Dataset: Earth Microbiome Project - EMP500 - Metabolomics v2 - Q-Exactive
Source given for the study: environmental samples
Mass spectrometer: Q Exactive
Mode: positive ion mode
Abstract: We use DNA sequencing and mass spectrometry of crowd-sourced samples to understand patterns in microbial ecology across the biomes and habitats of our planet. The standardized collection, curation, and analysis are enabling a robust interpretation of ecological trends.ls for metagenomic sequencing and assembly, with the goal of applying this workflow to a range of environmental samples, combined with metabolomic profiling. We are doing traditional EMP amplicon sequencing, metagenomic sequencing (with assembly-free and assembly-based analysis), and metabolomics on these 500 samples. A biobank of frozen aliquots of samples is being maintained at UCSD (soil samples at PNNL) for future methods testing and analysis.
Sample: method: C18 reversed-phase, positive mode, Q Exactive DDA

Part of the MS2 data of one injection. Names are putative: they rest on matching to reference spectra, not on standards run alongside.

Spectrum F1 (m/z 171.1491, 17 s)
{"mass": [58.066, 100.076, 171.149], "relInt": [15.0, 100.0, 68.2], "ann": ["C3H8N+", "C5H10NO+ (C4H9N lost)", "precursor"]}
Result: Composition C9H19N2O+; not identified further. Estimated probability 0.99.

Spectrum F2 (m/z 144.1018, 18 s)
{"mass": [70.065, 79.054, 81.070, 84.081, 84.960, 102.022, 107.001, 109.065, 113.029, 126.037, 126.091, 127.075, 130.017, 144.102], "relInt": [0.9, 1.6, 9.3, 1.5, 0.9, 2.6, 2.1, 8.5, 2.3, 2.4, 11.7, 3.3, 3.4, 100.0], "ann": ["C4H8N+ (C3H6O2 lost)", "C6H7+ (CH7NO2 lost)", "C6H9+ (CH5NO2 lost)", "C5H10N+ (C2H4O2 lost)", "", "", "", "C7H9O+ (H2O + NH3 lost)", "", "", "C7H12NO+ (H2O lost)", "C7H11O2+ (NH3 lost)", "", "precursor"]}
Result: Composition C7H14NO2+; not identified further. Estimated probability 0.97.

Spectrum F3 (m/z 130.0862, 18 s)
{"mass": [70.065, 84.011, 84.044, 84.081, 88.990, 102.022, 107.001, 120.032, 125.011, 130.086], "relInt": [7.2, 4.9, 24.1, 100.0, 8.7, 28.0, 26.0, 11.2, 5.7, 36.5], "ann": ["C4H8N+ (C2H4O2 lost)", "", "C4H6NO+ (C2H6O lost)", "C5H10N+ (CH2O2 lost)", "", "", "", "", "", "precursor"]}
Result: Ion C6H12NO2+, likely [M+H]+ of C6H11NO2; structure open. Class: Carboxylic acids and derivatives. Estimated probability 0.98.
Ranked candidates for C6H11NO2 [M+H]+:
- Pipecolic acid, O=C(O)C1CCCCN1 (0.12)
- cycloleucine, NC1(C(=O)O)CCCC1 (0.05)
- 2-iminohexanoic acid, CCCCC(=N)C(=O)O (0.03)
- none of these (0.80)

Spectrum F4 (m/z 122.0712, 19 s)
{"mass": [54.034, 62.948, 80.050, 81.045, 82.014, 97.008, 100.024, 118.035, 122.071], "relInt": [3.9, 3.9, 9.3, 85.3, 6.1, 4.7, 48.1, 17.3, 100.0], "ann": ["C3H4N+ (C3H4N2 lost)", "", "C5H6N+ (CH2N2 lost)", "C4H5N2+ (C2H3N lost)", "", "", "", "", "precursor"]}
Result: Composition C6H8N3+; not identified further. Possibly formed in the source. Estimated probability 1.00.

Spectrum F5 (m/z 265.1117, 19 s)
{"mass": [122.071, 144.048, 218.984], "relInt": [100.0, 24.6, 10.7], "ann": ["C6H8N3+", "C6H10NOS+", ""]}
Result: Composition C12H17N4OS+; not identified further. Class: Diazines. Estimated probability 1.00.

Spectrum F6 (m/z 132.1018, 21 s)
{"mass": [55.055, 60.056, 72.937, 73.065, 86.096, 90.091, 90.903, 90.948, 100.024, 113.963, 117.990, 118.035, 122.019, 132.102], "relInt": [11.1, 17.7, 23.4, 29.8, 100.0, 20.2, 27.3, 12.3, 39.2, 13.0, 9.0, 13.5, 8.4, 21.3], "ann": ["C4H7+ (C2H7NO2 lost)", "", "", "C4H9O+ (C2H5NO lost)", "C5H12N+ (CH2O2 lost)", "C4H12NO+ (C2H2O lost)", "", "", "", "", "", "", "", "precursor"]}
Result: Composition C6H14NO2+; not identified further. Estimated probability 1.00.
Ranked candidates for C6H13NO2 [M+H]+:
- Leucine, CC(C)CC(N)C(=O)O (0.11)
- Isoleucine, CCC(C)C(N)C(=O)O (0.04)
- none of these (0.85)

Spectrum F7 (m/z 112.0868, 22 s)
{"mass": [70.065, 70.942, 70.980, 83.060, 88.990, 95.060, 102.022, 107.001, 112.087], "relInt": [13.8, 6.0, 7.3, 7.1, 13.9, 100.0, 21.9, 39.5, 28.3], "ann": ["C4H8N+ (CH2N2 lost)", "", "", "C4H7N2+ (CH3N lost)", "", "C5H7N2+ (NH3 lost)", "", "", "precursor"]}
Result: Composition C5H10N3+; not identified further. Class: Organonitrogen compounds. Possibly formed in the source. Estimated probability 1.00.

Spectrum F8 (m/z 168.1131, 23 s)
{"mass": [81.045, 95.060, 109.076, 112.087, 122.071, 126.066, 144.998, 150.055, 150.102, 151.061, 168.113], "relInt": [18.5, 25.5, 5.6, 9.1, 15.8, 100.0, 7.0, 11.5, 5.8, 79.5, 34.6], "ann": ["C4H5N2+ (C4H9NO lost)", "C5H7N2+ (C3H7NO lost)", "C6H9N2+ (C2H5NO lost)", "C5H10N3+ (C3H4O lost)", "C6H8N3+ (C2H6O lost)", "C5H8N3O+ (C3H6 lost)", "", "", "C8H12N3+ (H2O lost)", "", "precursor"]}
Result: Ion C8H14N3O+, likely [M+H]+ of C8H13N3O; structure open. Estimated probability 0.94.
Ranked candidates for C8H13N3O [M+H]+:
- N-[2-(1H-imidazol-5-yl)ethyl]propanamide, CCC(=O)NCCc1cnc[nH]1 (in silico) (0.13)
- none of these (0.87)

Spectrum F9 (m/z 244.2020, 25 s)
{"mass": [70.065, 72.081, 84.081, 86.060, 100.076, 114.091, 128.107, 129.102, 185.164, 220.983, 227.175, 244.202], "relInt": [8.5, 3.6, 10.8, 3.6, 77.1, 71.1, 11.9, 4.9, 4.3, 4.8, 4.6, 100.0], "ann": ["C4H8N+", "C4H10N+", "C5H10N+", "C4H8NO+", "C5H10NO+", "C6H12NO+", "C7H14NO+", "C6H13N2O+", "C10H21N2O+ (C2H5NO lost)", "", "C12H23N2O2+ (NH3 lost)", "precursor"]}
Result: Composition C12H26N3O2+; not identified further. Class: Carboxylic acids and derivatives. Estimated probability 1.00.

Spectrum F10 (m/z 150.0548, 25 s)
{"mass": [67.055, 90.903, 94.065, 99.003, 100.024, 105.004, 106.065, 118.035, 122.019, 122.060, 128.019, 131.930, 146.030, 150.055], "relInt": [8.8, 3.9, 38.1, 2.3, 4.9, 2.1, 13.3, 2.0, 7.1, 27.3, 8.5, 1.8, 2.2, 100.0], "ann": ["C5H7+ (C3HNO2 lost)", "", "C6H8N+ (C2O2 lost)", "", "", "", "C7H8N+ (CO2 lost)", "", "", "C7H8NO+ (CO lost)", "", "", "", "precursor"]}
Result: Composition C8H8NO2+; not identified further. Estimated probability 1.00.
Ranked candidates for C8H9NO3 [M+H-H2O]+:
- Pyridoxal, Cc1ncc(CO)c(C=O)c1O (0.42)
- none of these (0.58)

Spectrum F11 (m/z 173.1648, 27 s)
{"mass": [71.049, 86.096, 100.076, 103.123, 114.091, 156.138, 173.165], "relInt": [7.2, 100.0, 10.4, 6.7, 4.4, 41.2, 47.6], "ann": ["C4H7O+", "C5H12N+ (C4H9NO lost)", "C5H10NO+ (C4H11N lost)", "C5H15N2+ (C4H6O lost)", "C6H12NO+ (C3H9N lost)", "C9H18NO+ (NH3 lost)", "precursor"]}
Result: Ion C9H21N2O+, likely [M+H]+ of C9H20N2O; structure open. Class: Carboximidic acids and derivatives. Estimated probability 0.99.
Ranked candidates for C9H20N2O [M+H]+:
- N-(5-aminopentyl)butanamide, CCCC(=O)NCCCCCN (in silico) (0.11)
- N-(5-aminopentyl)-2-methylpropanamide, CC(C)C(=O)NCCCCCN (0.05)
- none of these (0.84)

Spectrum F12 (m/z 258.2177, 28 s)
{"mass": [100.076, 114.091, 128.107, 142.122, 241.191, 258.217], "relInt": [100.0, 8.2, 44.5, 11.9, 9.0, 99.5], "ann": ["C5H10NO+", "C6H12NO+", "C7H14NO+", "C8H16NO+", "C13H25N2O2+ (NH3 lost)", "precursor"]}
Result: Ion C13H28N3O2+, likely [M+H]+ of C13H27N3O2; structure open. Estimated probability 0.86.
Ranked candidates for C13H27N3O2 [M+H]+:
- CCCC(=O)NCCCCNCCCNC(C)=O (in silico) (0.12)
- CCCC(=O)NCCCNCCCCNC(C)=O (in silico) (0.07)
- none of these (0.81)

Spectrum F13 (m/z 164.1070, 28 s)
{"mass": [91.054, 100.024, 119.086, 135.081, 147.080, 164.107], "relInt": [5.0, 6.8, 7.0, 7.8, 80.4, 100.0], "ann": ["C7H7+ (C3H7NO lost)", "", "C9H11+ (CH3NO lost)", "C9H11O+ (CH3N lost)", "C10H11O+ (NH3 lost)", "precursor"]}
Result: Composition C10H14NO+; not identified further. Class: Tetrahydroisoquinolines. Estimated probability 1.00.

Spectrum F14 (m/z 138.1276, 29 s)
{"mass": [55.935, 69.034, 72.937, 82.065, 93.070, 96.044, 96.081, 113.964, 121.065, 121.101, 128.951, 138.128], "relInt": [6.7, 1.2, 1.7, 1.5, 4.2, 3.8, 1.9, 3.0, 2.8, 28.8, 8.5, 100.0], "ann": ["", "", "", "C5H8N+ (C4H8 lost)", "C7H9+ (C2H7N lost)", "", "C6H10N+ (C3H6 lost)", "", "", "", "", "precursor"]}
Result: Composition C9H16N+; not identified further. Estimated probability 0.94.

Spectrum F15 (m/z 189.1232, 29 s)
{"mass": [58.066, 60.081, 69.074, 84.081, 115.087, 118.086, 130.086, 130.095, 131.984], "relInt": [4.1, 4.3, 4.1, 19.6, 14.6, 100.0, 11.4, 5.0, 4.4], "ann": ["C3H8N+", "C3H10N+", "", "C5H10N+", "C5H11N2O+ (C3H6O2 lost)", "C5H12NO2+ (C3H5NO lost)", "C6H12NO2+ (C2H5NO lost)", "", ""]}
Result: Ion C8H17N2O3+, likely [M+H]+ of C8H16N2O3; structure open. Class: Carboxylic acids and derivatives. Estimated probability 0.93.

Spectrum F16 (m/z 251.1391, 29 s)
{"mass": [72.081, 89.107, 102.091, 137.046, 145.028, 163.039, 234.113, 251.139], "relInt": [41.7, 34.2, 4.4, 49.7, 4.1, 100.0, 11.6, 27.7], "ann": ["C4H10N+", "C4H13N2+", "C5H12NO+", "", "", "C9H7O3+ caffeoyl acylium", "C13H16NO3+ (NH3 lost)", "precursor"]}
Result: Best structure, with high confidence: Caffeoyl putrescin, NCCCCNC(=O)C=Cc1ccc(O)c(O)c1 (C13H18N2O3, [M+H]+). Class: Cinnamic acids and derivatives. Estimated probability 0.96.
Ranked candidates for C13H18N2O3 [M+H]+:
- Caffeoyl putrescin, NCCCCNC(=O)C=Cc1ccc(O)c(O)c1 (0.96)
- none of these (0.04)

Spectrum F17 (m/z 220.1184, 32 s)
{"mass": [57.034, 85.065, 90.055, 94.065, 103.075, 103.115, 116.034, 124.076, 146.060, 174.057, 174.077, 184.096, 202.107, 220.118], "relInt": [8.6, 15.1, 100.0, 10.9, 8.8, 6.2, 15.8, 11.4, 16.1, 8.8, 20.8, 19.1, 35.0, 62.0], "ann": ["", "", "C3H8NO2+", "", "C5H11O2+", "", "C4H6NO3+", "C7H10NO+ (C2H8O4 lost)", "", "", "", "C9H14NO3+ (2 H2O lost)", "C9H16NO4+ (H2O lost)", "precursor"]}
Result: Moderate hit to pantothenic acid, CC(C)(CO)C(O)C(=O)NCCC(=O)O; C9H17NO5 as [M+H]+. The formula is firmer than the structure. Class: Organooxygen compounds.

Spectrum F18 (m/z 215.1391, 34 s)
{"mass": [70.065, 72.081, 84.960, 86.096, 116.053, 116.071, 141.102, 144.102, 158.928, 176.938, 189.054, 194.949, 204.932, 215.139], "relInt": [100.0, 4.3, 15.8, 5.8, 7.7, 14.6, 10.2, 18.6, 8.0, 13.5, 4.0, 5.6, 5.1, 6.1], "ann": ["C4H8N+", "C4H10N+", "", "C5H12N+", "", "C5H10NO2+ (C5H9NO lost)", "C7H13N2O+ (C3H6O2 lost)", "C7H14NO2+ (C3H5NO lost)", "", "", "", "", "", "precursor"]}
Result: Ion C10H19N2O3+, likely [M+H]+ of C10H18N2O3; structure open. Class: Carboxylic acids and derivatives. Estimated probability 0.92.

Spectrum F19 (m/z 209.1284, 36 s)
{"mass": [58.915, 149.107, 191.118, 209.128], "relInt": [4.1, 16.2, 29.0, 100.0], "ann": ["", "C9H13N2+ (C2H4O2 lost)", "C11H15N2O+ (H2O lost)", "precursor"]}
Result: Composition C11H17N2O2+; not identified further. Estimated probability 0.98.

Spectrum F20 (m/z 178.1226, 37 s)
{"mass": [56.965, 58.066, 91.054, 107.049, 119.049, 129.115, 133.042, 137.019, 155.976, 172.953, 178.122], "relInt": [6.8, 15.3, 11.3, 6.3, 46.6, 4.5, 4.5, 4.7, 5.9, 10.5, 100.0], "ann": ["", "C3H8N+", "C7H7+ (C4H9NO lost)", "C7H7O+ (C4H9N lost)", "C8H7O+ (C3H9N lost)", "", "", "", "", "", "precursor"]}
Result: Composition C11H16NO+; not identified further. Estimated probability 1.00.
Ranked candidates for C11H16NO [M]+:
- (3-formylphenyl)methyl-trimethylazanium, C[N+](C)(C)Cc1cccc(C=O)c1 (0.34)
- (2-formylphenyl)methyl-trimethylazanium, C[N+](C)(C)Cc1ccccc1C=O (0.27)
- trimethyl(phenacyl)azanium, C[N+](C)(C)CC(=O)c1ccccc1 (0.16)
- (4-formylphenyl)methyl-trimethylazanium, C[N+](C)(C)Cc1ccc(C=O)cc1 (0.04)
- none of these (0.19)
